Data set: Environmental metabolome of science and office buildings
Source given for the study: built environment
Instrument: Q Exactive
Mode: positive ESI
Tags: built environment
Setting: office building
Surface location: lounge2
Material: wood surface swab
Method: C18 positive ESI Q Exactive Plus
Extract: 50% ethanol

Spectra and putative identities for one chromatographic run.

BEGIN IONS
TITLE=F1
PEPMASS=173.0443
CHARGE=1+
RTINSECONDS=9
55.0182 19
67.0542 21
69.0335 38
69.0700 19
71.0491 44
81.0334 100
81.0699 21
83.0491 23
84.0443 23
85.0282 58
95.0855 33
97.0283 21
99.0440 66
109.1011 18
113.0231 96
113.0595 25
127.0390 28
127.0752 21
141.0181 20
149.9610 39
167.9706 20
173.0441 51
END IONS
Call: Best ion formula, uncertain: C7H9O5+.
Peak formulas, by exact mass: 173.0441: C7H9O5+ precursor; 141.0181: C6H5O4+ loss of CH4O; 127.0390: C6H7O3+ loss of CH2O2; 113.0231: C5H5O3+ loss of C2H4O2; 99.0440: C5H7O2+ loss of C2H2O3; 97.0283: C5H5O2+ loss of C2H4O3; 85.0282: C4H5O2+ loss of C3H4O3; 83.0491: C5H7O+ loss of C2H2O4; 81.0334: C5H5O+ loss of C2H4O4; 71.0491: C4H7O+ loss of C3H2O4; 69.0335: C4H5O+ loss of C3H4O4; 67.0542: C5H7+ loss of C2H2O5; 55.0182: C3H3O+ loss of C4H6O4

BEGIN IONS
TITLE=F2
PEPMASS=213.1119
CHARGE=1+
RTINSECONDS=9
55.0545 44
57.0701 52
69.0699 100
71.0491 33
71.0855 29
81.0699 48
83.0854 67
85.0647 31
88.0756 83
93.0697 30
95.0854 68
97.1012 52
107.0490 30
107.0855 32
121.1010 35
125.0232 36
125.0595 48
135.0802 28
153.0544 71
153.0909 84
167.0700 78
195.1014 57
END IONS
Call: Likely formula C11H16O4 ([M+H]+, ion C11H17O4+).
Peak formulas, by exact mass: 195.1014: C11H15O3+ loss of H2O; 167.0700: C9H11O3+ loss of C2H6O; 153.0909: C9H13O2+ loss of C2H4O2; 153.0544: C8H9O3+ loss of C3H8O; 135.0802: C9H11O+ loss of C2H6O3; 125.0595: C7H9O2+ loss of C4H8O2; 125.0232: C6H5O3+ loss of C5H12O; 121.1010: C9H13+ loss of C2H4O4; 107.0855: C8H11+ loss of C3H6O4; 107.0490: C7H7O+ loss of C4H10O3; 97.1012: C7H13+ loss of C4H4O4; 95.0854: C7H11+ loss of C4H6O4; 93.0697: C7H9+ loss of C4H8O4; 85.0647: C5H9O+ loss of C6H8O3; 83.0854: C6H11+ loss of C5H6O4; 81.0699: C6H9+ loss of C5H8O4; 71.0855: C5H11+ loss of C6H6O4; 71.0491: C4H7O+ loss of C7H10O3; 69.0699: C5H9+ loss of C6H8O4; 57.0701: C4H9+ loss of C7H8O4; 55.0545: C4H7+ loss of C7H10O4

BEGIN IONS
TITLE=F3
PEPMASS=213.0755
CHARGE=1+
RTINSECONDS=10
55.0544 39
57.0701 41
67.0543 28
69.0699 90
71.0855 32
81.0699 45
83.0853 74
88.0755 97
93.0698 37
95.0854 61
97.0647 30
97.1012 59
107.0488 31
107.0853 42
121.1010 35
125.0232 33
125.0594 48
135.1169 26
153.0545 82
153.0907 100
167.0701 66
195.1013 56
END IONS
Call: Likely formula C10H12O5 ([M+H]+, ion C10H13O5+).
Peak formulas, by exact mass: 167.0701: C9H11O3+ loss of CH2O2; 153.0545: C8H9O3+ loss of C2H4O2; 125.0594: C7H9O2+ loss of C3H4O3; 125.0232: C6H5O3+ loss of C4H8O2; 107.0853: C8H11+ loss of C2H2O5; 107.0488: C7H7O+ loss of C3H6O4; 97.1012: C7H13+ loss of C3O5; 97.0647: C6H9O+ loss of C4H4O4; 95.0854: C7H11+ loss of C3H2O5; 93.0698: C7H9+ loss of C3H4O5; 83.0853: C6H11+ loss of C4H2O5; 81.0699: C6H9+ loss of C4H4O5; 69.0699: C5H9+ loss of C5H4O5; 67.0543: C5H7+ loss of C5H6O5; 57.0701: C4H9+ loss of C6H4O5; 55.0544: C4H7+ loss of C6H6O5

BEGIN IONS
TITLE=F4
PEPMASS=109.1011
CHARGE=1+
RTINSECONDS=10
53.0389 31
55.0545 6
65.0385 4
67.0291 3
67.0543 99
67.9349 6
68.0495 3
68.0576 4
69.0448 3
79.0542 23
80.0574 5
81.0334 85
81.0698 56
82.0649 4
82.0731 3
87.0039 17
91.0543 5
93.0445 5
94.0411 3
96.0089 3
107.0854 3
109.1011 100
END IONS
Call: The ion is C8H13+.
Peak formulas, by exact mass: 109.1011: C8H13+ precursor; 81.0698: C6H9+ loss of C2H4; 79.0542: C6H7+ loss of C2H6; 67.0543: C5H7+ loss of C3H6; 65.0385: C5H5+ loss of C3H8; 55.0545: C4H7+ loss of C4H6; 53.0389: C4H5+ loss of C4H8

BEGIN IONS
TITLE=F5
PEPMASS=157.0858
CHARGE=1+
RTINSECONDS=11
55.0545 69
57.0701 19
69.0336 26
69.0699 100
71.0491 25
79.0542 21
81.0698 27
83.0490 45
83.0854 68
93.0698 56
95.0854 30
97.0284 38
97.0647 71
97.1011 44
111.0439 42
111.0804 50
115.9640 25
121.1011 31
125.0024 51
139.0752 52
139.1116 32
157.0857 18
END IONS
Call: Level 4: C8H13O3+.
Peak formulas, by exact mass: 157.0857: C8H13O3+ precursor; 139.0752: C8H11O2+ loss of H2O; 111.0804: C7H11O+ loss of CH2O2; 111.0439: C6H7O2+ loss of C2H6O; 97.0647: C6H9O+ loss of C2H4O2; 97.0284: C5H5O2+ loss of C3H8O; 95.0854: C7H11+ loss of CH2O3; 93.0698: C7H9+ loss of CH2O2 + H2O; 83.0854: C6H11+ loss of C2H2O3; 83.0490: C5H7O+ loss of C3H6O2; 81.0698: C6H9+ loss of C2H4O3; 79.0542: C6H7+ loss of C2H6O3; 71.0491: C4H7O+ loss of C4H6O2; 69.0699: C5H9+ loss of C3H4O3; 69.0336: C4H5O+ loss of C4H8O2; 57.0701: C4H9+ loss of C4H4O3; 55.0545: C4H7+ loss of C4H6O3

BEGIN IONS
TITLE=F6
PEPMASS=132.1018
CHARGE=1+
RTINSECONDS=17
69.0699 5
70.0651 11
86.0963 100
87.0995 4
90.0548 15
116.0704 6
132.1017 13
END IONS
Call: The ion is C6H14NO2+. Class: Carboxylic acids and derivatives.
Peak formulas, by exact mass: 132.1017: C6H14NO2+ precursor; 116.0704: C5H10NO2+ loss of CH4; 90.0548: C3H8NO2+ loss of C3H6; 86.0963: C5H12N+ loss of CH2O2; 70.0651: C4H8N+ loss of C2H6O2; 69.0699: C5H9+ loss of CH5NO2

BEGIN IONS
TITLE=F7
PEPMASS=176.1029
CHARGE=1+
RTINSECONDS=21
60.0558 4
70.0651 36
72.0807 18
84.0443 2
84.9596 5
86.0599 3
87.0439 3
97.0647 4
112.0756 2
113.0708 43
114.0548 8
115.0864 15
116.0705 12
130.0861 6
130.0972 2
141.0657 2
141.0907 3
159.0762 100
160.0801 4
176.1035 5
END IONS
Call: Citrulline, C6H13N3O3, [M+H]+, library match (level 2). SMILES NC(CCCNC(N)=O)C(=O)O. Class: Carboxylic acids and derivatives.
Peak formulas, by exact mass: 176.1035: C6H14N3O3+ precursor; 159.0762: C6H11N2O3+ loss of NH3; 141.0657: C6H9N2O2+ loss of H2O + NH3; 116.0705: C5H10NO2+ (piece *CCCC(N)C(=O)O); 115.0864: C5H11N2O+ loss of CH3NO2; 114.0548: C5H8NO2+ loss of CH6N2O; 113.0708: C5H9N2O+ loss of CH5NO2; 70.0651: C4H8N+ loss of C2H6N2O3

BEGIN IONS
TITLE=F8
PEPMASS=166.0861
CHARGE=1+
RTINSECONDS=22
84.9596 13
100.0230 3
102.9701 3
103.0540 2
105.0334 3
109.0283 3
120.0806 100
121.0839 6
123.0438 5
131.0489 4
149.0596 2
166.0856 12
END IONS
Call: Tentative: Phenylalanine (C9H11NO2, [M+H]+), NC(Cc1ccccc1)C(=O)O, or a close isomer. Class: Carboxylic acids and derivatives.
Peak formulas, by exact mass: 166.0856: C9H12NO2+ precursor; 149.0596: C9H9O2+ loss of NH3; 131.0489: C9H7O+ loss of H2O + NH3; 120.0806: C8H10N+ loss of CH2O2; 103.0540: C8H7+ loss of CH5NO2

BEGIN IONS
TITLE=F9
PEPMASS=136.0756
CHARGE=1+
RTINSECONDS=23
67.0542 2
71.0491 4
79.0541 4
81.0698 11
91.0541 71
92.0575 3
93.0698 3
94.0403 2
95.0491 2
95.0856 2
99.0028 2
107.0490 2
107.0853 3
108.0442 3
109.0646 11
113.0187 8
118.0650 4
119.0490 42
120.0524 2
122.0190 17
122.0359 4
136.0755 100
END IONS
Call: The ion is C8H10NO+.
Peak formulas, by exact mass: 136.0755: C8H10NO+ precursor; 119.0490: C8H7O+ loss of NH3; 118.0650: C8H8N+ loss of H2O; 109.0646: C7H9O+ loss of HCN; 91.0541: C7H7+ loss of CH3NO; 81.0698: C6H9+ loss of C2HNO; 79.0541: C6H7+ loss of C2H3NO; 71.0491: C4H7O+ loss of C4H3N

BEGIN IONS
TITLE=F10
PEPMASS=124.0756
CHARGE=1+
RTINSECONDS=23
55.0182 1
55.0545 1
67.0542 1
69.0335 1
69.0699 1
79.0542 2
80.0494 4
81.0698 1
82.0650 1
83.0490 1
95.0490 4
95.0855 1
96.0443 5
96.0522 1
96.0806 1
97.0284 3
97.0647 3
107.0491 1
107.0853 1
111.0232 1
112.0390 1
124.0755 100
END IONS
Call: The ion is C7H10NO+.
Peak formulas, by exact mass: 124.0755: C7H10NO+ precursor; 107.0491: C7H7O+ loss of NH3; 97.0647: C6H9O+ loss of HCN; 96.0806: C6H10N+ loss of CO; 96.0443: C5H6NO+ loss of C2H4; 95.0490: C6H7O+ loss of CH3N; 83.0490: C5H7O+ loss of C2H3N; 82.0650: C5H8N+ loss of C2H2O; 81.0698: C6H9+ loss of HNCO; 80.0494: C5H6N+ loss of C2H4O; 79.0542: C6H7+ loss of CH3NO; 69.0699: C5H9+ loss of C2HNO; 69.0335: C4H5O+ loss of C3H5N; 67.0542: C5H7+ loss of C2H3NO; 55.0545: C4H7+ loss of C3H3NO; 55.0182: C3H3O+ loss of C4H7N

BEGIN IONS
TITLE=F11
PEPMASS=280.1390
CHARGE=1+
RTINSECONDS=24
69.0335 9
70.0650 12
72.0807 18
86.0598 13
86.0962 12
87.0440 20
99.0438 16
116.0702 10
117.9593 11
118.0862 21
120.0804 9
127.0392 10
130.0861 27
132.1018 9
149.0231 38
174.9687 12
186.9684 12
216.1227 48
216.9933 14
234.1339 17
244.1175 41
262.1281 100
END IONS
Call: Likely formula C11H21NO7 ([M+H]+, ion C11H22NO7+). Class: Carboxylic acids and derivatives.
Peak formulas, by exact mass: 262.1281: C11H20NO6+ loss of H2O; 244.1175: C11H18NO5+ loss of 2 H2O; 234.1339: C10H20NO5+ loss of CH2O2; 216.1227: C10H18NO4+ loss of CH2O2 + H2O; 149.0231: C8H5O3+ loss of C3H17NO4; 132.1018: C6H14NO2+ loss of C5H8O5; 130.0861: C6H12NO2+ loss of C5H10O5; 127.0392: C6H7O3+ loss of C5H15NO4; 120.0804: C8H10N+ loss of C3H12O7; 118.0862: C5H12NO2+ loss of C6H10O5; 116.0702: C5H10NO2+ loss of C6H12O5; 99.0438: C5H7O2+ loss of C6H15NO5; 87.0440: C4H7O2+ loss of C7H15NO5; 86.0962: C5H12N+ loss of C6H10O7; 86.0598: C4H8NO+ loss of C7H14O6; 72.0807: C4H10N+; 70.0650: C4H8N+; 69.0335: C4H5O+

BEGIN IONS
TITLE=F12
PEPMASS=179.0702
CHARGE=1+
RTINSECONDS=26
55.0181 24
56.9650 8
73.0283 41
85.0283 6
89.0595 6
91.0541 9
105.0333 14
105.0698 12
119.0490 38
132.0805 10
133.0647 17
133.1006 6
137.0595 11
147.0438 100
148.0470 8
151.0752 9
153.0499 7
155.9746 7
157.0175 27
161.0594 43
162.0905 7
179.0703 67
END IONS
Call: Likely formula C10H10O3 ([M+H]+, ion C10H11O3+).
Structure candidates for C10H10O3 [M+H]+, most likely first: Methyl 4-hydroxycinnamate, COC(=O)C=Cc1ccc(O)cc1, p=0.15; Coniferyl aldehyde, COc1cc(C=CC=O)ccc1O, p=0.14; 3-(3-hydroxy-4-methoxyphenyl)prop-2-enal, COc1ccc(C=CC=O)cc1O, p=0.03; not listed, p=0.68
Peak formulas, by exact mass: 179.0703: C10H11O3+ precursor; 161.0594: C10H9O2+ loss of H2O; 151.0752: C9H11O2+ loss of CO; 147.0438: C9H7O2+ loss of CH4O; 137.0595: C8H9O2+ loss of C2H2O; 133.0647: C9H9O+ loss of CH2O2; 119.0490: C8H7O+ loss of C2H4O2; 105.0698: C8H9+ loss of C2H2O3; 105.0333: C7H5O+ loss of C3H6O2; 91.0541: C7H7+ loss of C3H4O3; 85.0283: C4H5O2+ loss of C6H6O; 73.0283: C3H5O2+ loss of C7H6O; 55.0181: C3H3O+ loss of C7H8O2

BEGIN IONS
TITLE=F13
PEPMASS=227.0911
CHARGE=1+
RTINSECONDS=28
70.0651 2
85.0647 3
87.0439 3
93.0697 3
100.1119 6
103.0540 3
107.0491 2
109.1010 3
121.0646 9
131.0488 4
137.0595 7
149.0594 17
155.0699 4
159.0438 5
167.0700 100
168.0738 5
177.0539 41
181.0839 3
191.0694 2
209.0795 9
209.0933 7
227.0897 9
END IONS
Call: Likely formula C11H14O5 ([M+H]+, ion C11H15O5+).
Peak formulas, by exact mass: 227.0897: C11H15O5+ precursor; 209.0795: C11H13O4+ loss of H2O; 177.0539: C10H9O3+ loss of CH6O2; 167.0700: C9H11O3+ loss of C2H4O2; 159.0438: C10H7O2+ loss of CH8O3; 149.0594: C9H9O2+ loss of C2H6O3; 137.0595: C8H9O2+ loss of C3H6O3; 131.0488: C9H7O+ loss of C2H8O4; 121.0646: C8H9O+ loss of C3H6O4

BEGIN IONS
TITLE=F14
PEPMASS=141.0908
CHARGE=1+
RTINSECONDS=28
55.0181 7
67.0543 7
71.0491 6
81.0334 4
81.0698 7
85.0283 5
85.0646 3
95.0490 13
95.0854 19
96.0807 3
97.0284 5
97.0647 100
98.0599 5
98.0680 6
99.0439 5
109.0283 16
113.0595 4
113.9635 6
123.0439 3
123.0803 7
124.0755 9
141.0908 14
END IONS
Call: The ion is C8H13O2+.
Peak formulas, by exact mass: 141.0908: C8H13O2+ precursor; 123.0803: C8H11O+ loss of H2O; 113.0595: C6H9O2+ loss of C2H4; 99.0439: C5H7O2+ loss of C3H6; 97.0647: C6H9O+ loss of C2H4O; 97.0284: C5H5O2+ loss of C3H8; 95.0854: C7H11+ loss of CH2O2; 95.0490: C6H7O+ loss of C2H6O; 85.0283: C4H5O2+ loss of C4H8; 81.0698: C6H9+ loss of C2H4O2; 71.0491: C4H7O+ loss of C4H6O; 67.0543: C5H7+ loss of C3H6O2; 55.0181: C3H3O+ loss of C5H10O

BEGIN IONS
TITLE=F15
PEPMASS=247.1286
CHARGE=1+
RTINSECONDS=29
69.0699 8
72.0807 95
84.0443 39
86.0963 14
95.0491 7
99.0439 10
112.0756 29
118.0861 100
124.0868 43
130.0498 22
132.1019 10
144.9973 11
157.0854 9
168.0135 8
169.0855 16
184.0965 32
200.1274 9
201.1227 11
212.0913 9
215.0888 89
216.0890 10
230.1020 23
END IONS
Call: Likely formula C10H18N2O5 ([M+H]+, ion C10H19N2O5+). Class: Carboxylic acids and derivatives.
Structure candidates for C10H18N2O5 [M+H]+, most likely first: gamma-glutamylvaline, CC(C)C(NC(=O)CCC(N)C(=O)O)C(=O)O, p=0.20; 2-amino-5-[[(1S)-1-carboxybutyl]amino]-5-oxopentanoic acid, CCCC(NC(=O)CCC(N)C(=O)O)C(=O)O, p=0.08; not listed, p=0.72
Peak formulas, by exact mass: 230.1020: C10H16NO5+ loss of NH3; 212.0913: C10H14NO4+ loss of H2O + NH3; 201.1227: C9H17N2O3+ loss of CH2O2; 184.0965: C9H14NO3+ loss of CH5NO2; 169.0855: C9H13O3+ loss of CH6N2O2; 157.0854: C8H13O3+ loss of C2H6N2O2; 132.1019: C6H14NO2+ loss of C4H5NO3; 130.0498: C5H8NO3+ loss of C5H11NO2; 118.0861: C5H12NO2+ loss of C5H7NO3; 112.0756: C6H10NO+ loss of C4H9NO4; 99.0439: C5H7O2+ loss of C5H12N2O3; 95.0491: C6H7O+ loss of C4H12N2O4; 86.0963: C5H12N+ loss of C5H7NO5; 84.0443: C4H6NO+ loss of C6H13NO4; 72.0807: C4H10N+ loss of C6H9NO5; 69.0699: C5H9+ loss of C5H10N2O5

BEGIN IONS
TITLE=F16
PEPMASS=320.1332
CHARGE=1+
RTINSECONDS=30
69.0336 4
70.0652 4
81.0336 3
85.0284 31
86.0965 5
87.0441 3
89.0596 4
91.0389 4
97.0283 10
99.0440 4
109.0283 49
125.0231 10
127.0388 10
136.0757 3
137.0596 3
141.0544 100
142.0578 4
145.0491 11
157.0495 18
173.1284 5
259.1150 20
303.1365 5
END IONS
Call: The ion is C13H22NO8+.
Peak formulas, by exact mass: 157.0495: C7H9O4+ loss of C6H13NO4; 145.0491: C6H9O4+ loss of C7H13NO4; 141.0544: C7H9O3+ loss of C6H13NO5; 127.0388: C6H7O3+ loss of C7H15NO5; 125.0231: C6H5O3+ loss of C7H17NO5; 109.0283: C6H5O2+; 99.0440: C5H7O2+; 97.0283: C5H5O2+; 91.0389: C3H7O3+; 89.0596: C4H9O2+; 85.0284: C4H5O2+

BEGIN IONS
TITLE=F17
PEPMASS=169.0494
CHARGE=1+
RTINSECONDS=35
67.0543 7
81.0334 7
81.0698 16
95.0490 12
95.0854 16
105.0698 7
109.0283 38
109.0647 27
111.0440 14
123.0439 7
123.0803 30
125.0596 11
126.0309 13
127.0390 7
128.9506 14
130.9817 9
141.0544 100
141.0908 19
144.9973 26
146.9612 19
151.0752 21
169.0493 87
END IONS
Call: Likely formula C8H8O4 ([M+H]+, ion C8H9O4+).
Structure candidates for C8H8O4 [M+H]+, most likely first: 2,6-Dimethoxyquinone, COC1=CC(=O)C=C(OC)C1=O, p=0.18; 2,5-Dimethoxy-1,4-benzoquinone, COC1=CC(=O)C(OC)=CC1=O, p=0.14; 4,5-dimethoxycyclohexa-3,5-diene-1,2-dione, COC1=CC(=O)C(=O)C=C1OC, p=0.05; 3,5-dimethoxycyclohexa-3,5-diene-1,2-dione, COC1=CC(=O)C(=O)C(OC)=C1, p=0.04; not listed, p=0.59
Peak formulas, by exact mass: 169.0493: C8H9O4+ precursor; 141.0544: C7H9O3+ loss of CO; 127.0390: C6H7O3+ loss of C2H2O; 126.0309: C6H6O3+•; 125.0596: C7H9O2+ loss of CO2; 123.0439: C7H7O2+ loss of CH2O2; 111.0440: C6H7O2+ loss of C2H2O2; 109.0283: C6H5O2+ loss of C2H4O2; 95.0490: C6H7O+ loss of C2H2O3; 81.0698: C6H9+ loss of C2O4; 81.0334: C5H5O+ loss of C3H4O3; 67.0543: C5H7+ loss of C3H2O4

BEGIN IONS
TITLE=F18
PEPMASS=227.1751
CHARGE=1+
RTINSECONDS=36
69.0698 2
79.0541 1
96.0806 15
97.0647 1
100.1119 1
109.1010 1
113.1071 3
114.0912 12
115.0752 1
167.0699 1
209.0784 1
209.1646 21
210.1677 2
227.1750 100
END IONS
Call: The ion is C12H23N2O2+.
Peak formulas, by exact mass: 227.1750: C12H23N2O2+ precursor; 209.1646: C12H21N2O+ loss of H2O; 115.0752: C6H11O2+ loss of C6H12N2; 114.0912: C6H12NO+ loss of C6H11NO; 113.1071: C6H13N2+ loss of C6H10O2; 100.1119: C6H14N+ loss of C6H9NO2; 97.0647: C6H9O+ loss of C6H14N2O; 96.0806: C6H10N+ loss of C6H13NO2; 79.0541: C6H7+ loss of C6H16N2O2; 69.0698: C5H9+ loss of C7H14N2O2

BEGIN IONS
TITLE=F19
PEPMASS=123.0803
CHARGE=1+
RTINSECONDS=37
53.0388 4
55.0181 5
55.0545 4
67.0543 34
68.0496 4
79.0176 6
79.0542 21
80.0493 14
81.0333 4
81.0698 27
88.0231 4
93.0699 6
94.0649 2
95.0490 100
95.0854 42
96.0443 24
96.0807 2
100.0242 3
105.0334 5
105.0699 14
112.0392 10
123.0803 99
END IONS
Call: The ion is C8H11O+.
Peak formulas, by exact mass: 123.0803: C8H11O+ precursor; 105.0699: C8H9+ loss of H2O; 95.0854: C7H11+ loss of CO; 95.0490: C6H7O+ loss of C2H4; 93.0699: C7H9+ loss of CH2O; 81.0698: C6H9+ loss of C2H2O; 81.0333: C5H5O+ loss of C3H6; 79.0542: C6H7+ loss of C2H4O; 79.0176: C5H3O+ loss of C3H8; 67.0543: C5H7+ loss of C3H4O; 55.0545: C4H7+ loss of C4H4O; 55.0181: C3H3O+ loss of C5H8; 53.0388: C4H5+ loss of C4H6O

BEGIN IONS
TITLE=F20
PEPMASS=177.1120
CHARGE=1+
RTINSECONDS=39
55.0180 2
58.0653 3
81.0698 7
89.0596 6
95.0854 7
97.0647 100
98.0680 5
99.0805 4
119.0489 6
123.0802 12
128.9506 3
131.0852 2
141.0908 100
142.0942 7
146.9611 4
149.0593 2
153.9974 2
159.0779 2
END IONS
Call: The ion is C8H17O4+.
Peak formulas, by exact mass: 141.0908: C8H13O2+ loss of 2 H2O; 123.0802: C8H11O+ loss of 3 H2O; 97.0647: C6H9O+ loss of C2H8O3; 95.0854: C7H11+ loss of CH6O4; 89.0596: C4H9O2+ loss of C4H8O2; 81.0698: C6H9+ loss of C2H8O4

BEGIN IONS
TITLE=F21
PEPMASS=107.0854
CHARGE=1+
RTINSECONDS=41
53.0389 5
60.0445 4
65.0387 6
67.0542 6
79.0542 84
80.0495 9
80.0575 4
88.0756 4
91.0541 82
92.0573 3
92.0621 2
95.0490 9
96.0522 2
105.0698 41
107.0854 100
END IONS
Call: The ion is C8H11+. May be an in-source fragment.
Peak formulas, by exact mass: 107.0854: C8H11+ precursor; 91.0541: C7H7+ loss of CH4; 79.0542: C6H7+ loss of C2H4; 67.0542: C5H7+ loss of C3H4; 65.0387: C5H5+ loss of C3H6; 53.0389: C4H5+ loss of C4H6

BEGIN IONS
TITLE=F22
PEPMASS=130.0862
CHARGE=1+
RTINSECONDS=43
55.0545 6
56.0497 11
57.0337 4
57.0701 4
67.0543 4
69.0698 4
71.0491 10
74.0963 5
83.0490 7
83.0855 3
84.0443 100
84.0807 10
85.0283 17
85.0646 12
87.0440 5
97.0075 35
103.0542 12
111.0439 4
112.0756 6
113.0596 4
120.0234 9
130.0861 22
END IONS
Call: The ion is C6H12NO2+.
Peak formulas, by exact mass: 130.0861: C6H12NO2+ precursor; 112.0756: C6H10NO+ loss of H2O; 87.0440: C4H7O2+ loss of C2H5N; 85.0646: C5H9O+ loss of CH3NO; 85.0283: C4H5O2+ loss of C2H7N; 84.0807: C5H10N+ loss of CH2O2; 84.0443: C4H6NO+ loss of C2H6O; 83.0490: C5H7O+ loss of CH5NO; 74.0963: C4H12N+ loss of C2O2; 71.0491: C4H7O+ loss of C2H5NO; 67.0543: C5H7+ loss of CH5NO2; 56.0497: C3H6N+ loss of C3H6O2; 55.0545: C4H7+ loss of C2H5NO2

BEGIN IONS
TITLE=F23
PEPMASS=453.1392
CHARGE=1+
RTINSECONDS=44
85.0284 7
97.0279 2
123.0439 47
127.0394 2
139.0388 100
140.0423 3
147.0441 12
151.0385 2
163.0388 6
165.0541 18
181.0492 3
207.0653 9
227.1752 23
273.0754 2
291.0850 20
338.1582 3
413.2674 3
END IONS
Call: Likely formula C21H24O11 ([M+H]+, ion C21H25O11+). Class: Flavonoids.
Structure candidates for C21H24O11 [M+H]+, most likely first: Catechin 7-O-glucopyranoside, OCC1OC(Oc2cc(O)c3c(c2)OC(c2ccc(O)c(O)c2)C(O)C3)C(O)C(O)C1O, p=0.50; Catechin-5-O-glucoside, OCC1OC(Oc2cc(O)cc3c2CC(O)C(c2ccc(O)c(O)c2)O3)C(O)C(O)C1O, p=0.17; Catechin 4'-O-glucopyranoside, OCC1OC(Oc2ccc(C3Oc4cc(O)cc(O)c4CC3O)cc2O)C(O)C(O)C1O, p=0.07; Catechin 3'-glucoside, OCC1OC(Oc2cc(C3Oc4cc(O)cc(O)c4CC3O)ccc2O)C(O)C(O)C1O, p=0.05; not listed, p=0.21
Peak formulas, by exact mass: 291.0850: C15H15O6+ loss of C6H10O5; 207.0653: C11H11O4+; 165.0541: C9H9O3+; 163.0388: C9H7O3+; 147.0441: C9H7O2+; 139.0388: C7H7O3+; 123.0439: C7H7O2+; 85.0284: C4H5O2+

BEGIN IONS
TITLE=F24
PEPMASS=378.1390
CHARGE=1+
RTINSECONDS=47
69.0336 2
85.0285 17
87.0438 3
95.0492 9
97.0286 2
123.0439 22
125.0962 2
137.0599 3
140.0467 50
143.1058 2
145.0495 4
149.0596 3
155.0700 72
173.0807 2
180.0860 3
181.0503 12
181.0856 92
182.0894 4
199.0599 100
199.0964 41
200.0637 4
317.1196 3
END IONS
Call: [M+NH4]+ of C15H20O10: Glucosyringic acid, COc1cc(C(=O)O)cc(OC)c1OC1OC(CO)C(O)C(O)C1O, or an isomer much like it. Class: Tannins.
Structure candidates for C15H20O10 [M+NH4]+, most likely first: Glucosyringic acid, COc1cc(C(=O)O)cc(OC)c1OC1OC(CO)C(O)C(O)C1O, p=0.35; Benzoic acid + 1O, 2MeO, O-Hex, COc1cc(C(=O)OC2OC(CO)C(O)C(O)C2O)cc(OC)c1O, p=0.18; not listed, p=0.47
Peak formulas, by exact mass: 199.0964: C10H15O4+ loss of C5H9NO6; 199.0599: C9H11O5+ loss of C6H13NO5; 181.0856: C10H13O3+ loss of C5H11NO7; 155.0700: C8H11O3+; 145.0495: C6H9O4+; 140.0467: C7H8O3+•; 123.0439: C7H7O2+; 95.0492: C6H7O+; 85.0285: C4H5O2+

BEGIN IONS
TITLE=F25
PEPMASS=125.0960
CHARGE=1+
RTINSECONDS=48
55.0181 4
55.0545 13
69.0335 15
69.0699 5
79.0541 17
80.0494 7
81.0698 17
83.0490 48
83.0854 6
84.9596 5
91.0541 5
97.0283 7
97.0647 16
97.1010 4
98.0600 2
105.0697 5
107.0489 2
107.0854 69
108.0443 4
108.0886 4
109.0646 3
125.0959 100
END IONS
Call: The ion is C8H13O+. Class: Organooxygen compounds. May be an in-source fragment.
Peak formulas, by exact mass: 125.0959: C8H13O+ precursor; 109.0646: C7H9O+ loss of CH4; 107.0854: C8H11+ loss of H2O; 97.1010: C7H13+ loss of CO; 97.0647: C6H9O+ loss of C2H4; 91.0541: C7H7+ loss of CH6O; 83.0854: C6H11+ loss of C2H2O; 83.0490: C5H7O+ loss of C3H6; 81.0698: C6H9+ loss of C2H4O; 79.0541: C6H7+ loss of C2H6O; 69.0699: C5H9+ loss of C3H4O; 69.0335: C4H5O+ loss of C4H8; 55.0545: C4H7+ loss of C4H6O; 55.0181: C3H3O+ loss of C5H10
